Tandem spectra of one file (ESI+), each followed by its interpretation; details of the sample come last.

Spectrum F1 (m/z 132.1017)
86.0963 100 C5H12N+ (loss of CH2O2)
89.0772 9
119.0282 5
130.1724 11
132.0994 28
Interpretation: Likely formula C6H13NO2 ([M+H]+, ion C6H14NO2+). (p = 0.94). tR 5.0 min.
Candidates for C6H13NO2 [M+H]+, with the chance of each: Isoleucine, CCC(C)C(N)C(=O)O: 0.26; Leucine, CC(C)CC(N)C(=O)O: 0.05; not listed: 0.69

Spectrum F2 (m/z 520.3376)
104.1076 51 C5H14NO+
105.1089 18
125.0019 34
184.0723 100 C5H15NO4P+
212.9372 12
284.8165 12
476.8940 14
502.3260 18
517.1975 15
520.3356 70 C26H51NO7P+ (precursor)
Interpretation: [M+H]+ of LPC 18:2, C26H50NO7P (rule-based lipid annotation). tR 7.5 min.

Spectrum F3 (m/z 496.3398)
80.9483 8
85.0292 7 C4H5O2+
104.1066 19 C5H14NO+
157.0119 8
184.0733 100 C5H15NO4P+
280.2133 7
306.0213 8
405.0692 7
483.0418 9
496.3404 30 C24H51NO7P+ (precursor)
Interpretation: LPC 16:0, C24H50NO7P, [M+H]+; lysophosphatidylcholine by its class-specific fragments. tR 7.6 min.

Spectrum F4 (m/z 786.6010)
86.0956 11 C5H12N+
184.0730 100 C5H15NO4P+
185.0672 6
186.0773 5
208.9332 4
682.5795 4
754.4258 4
756.0761 4
784.5961 16
786.6047 14 C44H85NO8P+ (precursor)
Interpretation: Lipid: PC 36:2 (C44H84NO8P, [M+H]+). Sum composition; the individual chains are not resolved. tR 7.7 min.

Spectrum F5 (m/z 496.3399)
104.1066 67 C5H14NO+
124.9983 24
136.9301 14
184.0724 100 C5H15NO4P+
185.0742 34
193.9302 13
259.1067 15
370.1351 13
478.3360 23
496.3381 100 C24H51NO7P+ (precursor)
Interpretation: Lipid: LPC 16:0 (C24H50NO7P, [M+H]+). The spectrum gives chain length, not branching or attachment site. tR 7.8 min.

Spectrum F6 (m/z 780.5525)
86.0974 8 C5H12N+
184.0728 100 C5H15NO4P+
243.1351 4 C9H24O5P+
343.2070 5 C25H27O+
463.2583 4 C26H40O5P+
473.2619 4
489.0659 4
694.0128 5
725.5626 5
780.5525 13 C44H79NO8P+ (precursor)
Interpretation: [M+H]+ of PC 36:5, C44H78NO8P (rule-based lipid annotation). tR 7.9 min.

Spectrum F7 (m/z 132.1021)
86.0956 100 C5H12N+ (loss of CH2O2)
97.0108 11
112.9614 7
113.0546 7
113.9631 8
132.1009 51 C6H14NO2+ (precursor)
Interpretation: Likely formula C6H13NO2 ([M+H]+, ion C6H14NO2+). Class: Carboxylic acids and derivatives. (p = 0.90). tR 8.0 min.
Candidates for C6H13NO2 [M+H]+, with the chance of each: Leucine, CC(C)CC(N)C(=O)O: 0.26; Isoleucine, CCC(C)C(N)C(=O)O: 0.03; not listed: 0.71

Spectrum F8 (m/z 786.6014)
102.0538 3
120.0794 3
129.1048 3
164.9296 3
184.0734 100 C5H15NO4P+
621.5244 3
774.8564 3
782.5609 3
784.5823 9
786.5975 14 C44H85NO8P+ (precursor)
Interpretation: [M+H]+ of PC 36:2, C44H84NO8P (rule-based lipid annotation). tR 8.1 min.

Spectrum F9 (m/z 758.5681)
125.0009 9
184.0372 6 C4H11NO5P+
184.0722 100 C9H12O4+•
185.0716 12
330.2194 5 C17H33NO3P+
343.2951 5
426.6910 5
622.8067 6
756.5555 19
758.5690 16 C42H81NO8P+ (precursor)
Interpretation: Fragments are those of a phosphatidylcholine. Mass fits PC 34:2, C42H80NO8P, as [M+H]+. tR 8.1 min.

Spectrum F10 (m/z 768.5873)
184.0730 100 C5H15NO4P+
185.0767 6
193.0821 6
233.1285 6
357.1912 6
396.8188 5
445.2618 7
505.0248 6
642.2051 6
768.5798 19
Interpretation: [M+H]+ of PC O-36:4, C44H82NO7P (rule-based lipid annotation). Only the total of carbons and double bonds is known. tR 8.1 min.

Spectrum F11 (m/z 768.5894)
84.0413 9
129.0648 9
184.0748 100 C12H10NO+
421.2338 12 C20H38O7P+
422.2326 9
524.8557 9
560.3843 12
625.7081 11
662.7637 9
768.5898 49 C44H83NO7P+ (precursor)
Interpretation: ether phosphatidylcholine; PC O-36:4; C44H82NO7P; [M+H]+. Only the total of carbons and double bonds is known. tR 8.2 min.

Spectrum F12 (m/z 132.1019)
86.0965 100 C5H12N+ (loss of CH2O2)
113.9637 6
116.9689 10
Interpretation: Likely formula C6H13NO2 ([M+H]+, ion C6H14NO2+). (p = 0.96). tR 8.2 min.
Candidates for C6H13NO2 [M+H]+, with the chance of each: Isoleucine, CCC(C)C(N)C(=O)O: 0.26; Leucine, CC(C)CC(N)C(=O)O: 0.05; not listed: 0.69

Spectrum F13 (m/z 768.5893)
184.0728 100 C5H15NO4P+
185.0746 12
200.0818 9
221.0680 8
307.1231 7
312.1513 7
459.2677 8
649.3053 8
668.8762 8
768.5858 32 C44H83NO7P+ (precursor)
Interpretation: ether phosphatidylcholine; PC O-36:4; C44H82NO7P; [M+H]+. tR 8.2 min.

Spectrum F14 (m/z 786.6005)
86.0958 5 C5H12N+
124.9980 6
184.0728 100 C5H15NO4P+
185.0789 13
542.5128 3
570.8076 2
658.8461 2
783.5750 3
784.5856 23
786.5962 19 C44H85NO8P+ (precursor)
Interpretation: phosphatidylcholine; PC 36:2; C44H84NO8P; [M+H]+. tR 8.3 min.

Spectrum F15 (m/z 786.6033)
86.0974 2
124.9981 2
184.0737 100 C5H15NO4P+
185.0765 4
274.1337 2
366.1752 2
725.5660 2
784.5220 2
784.5816 21
786.5968 11 C44H85NO8P+ (precursor)
Interpretation: [M+H]+ of PC 36:2, C44H84NO8P (rule-based lipid annotation). tR 8.3 min.

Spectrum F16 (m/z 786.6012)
104.1060 2
125.0019 7
184.0738 100 C5H15NO4P+
185.0761 12
301.1425 4
725.5531 2
757.4642 3
784.5860 15
786.6009 15 C44H85NO8P+ (precursor)
Interpretation: Level 3: PC 36:2 | C44H84NO8P | [M+H]+. Only the total of carbons and double bonds is known. tR 8.4 min.

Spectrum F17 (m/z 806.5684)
86.1029 10
120.0814 10 C8H10N+
130.0700 17
158.0424 12
184.0726 100 C5H15NO4P+
277.0037 13
294.8499 12
510.3059 10
621.3626 10
806.5611 32 C46H81NO8P+ (precursor)
Interpretation: Fragments are those of a phosphatidylcholine. Mass fits PC 38:6, C46H80NO8P, as [M+H]+. Only the total of carbons and double bonds is known. tR 8.4 min.

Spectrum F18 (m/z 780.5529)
86.0959 8 C5H12N+
90.9104 2
124.9988 3
142.0859 2
184.0738 100 C5H15NO4P+
366.7229 2
378.7914 3
385.1888 2
709.1305 3
780.5496 21 C44H79NO8P+ (precursor)
Interpretation: [M+H]+ of PC 36:5, C44H78NO8P (rule-based lipid annotation). tR 8.4 min.

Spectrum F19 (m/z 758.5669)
86.0945 5
125.0008 4
184.0732 100 C5H15NO4P+
185.0750 6
303.1458 2
307.8809 2
485.6545 2
577.5268 2
756.5484 12
758.5725 13 C42H81NO8P+ (precursor)
Interpretation: [M+H]+ of PC 34:2, C42H80NO8P (rule-based lipid annotation). tR 8.5 min.

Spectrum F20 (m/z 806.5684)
121.0996 8
124.9994 9 C2H6O4P+
184.0720 100 C9H12O4+•
281.0906 6
416.9866 6
514.8250 6
776.0770 7
778.5367 7 C44H77NO8P+ (loss of C2H4)
804.3601 5
806.5737 22 C46H81NO8P+ (precursor)
Interpretation: Composition C46H81NO8P+; not identified further. (p = 0.99). tR 8.6 min.

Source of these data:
MS platform: maXis 4G
Sample: run type: blank
Dataset: Nobel twin study blood plasma
Tags: blood, serum, twins, NAFLD, Cirrhosis
MassIVE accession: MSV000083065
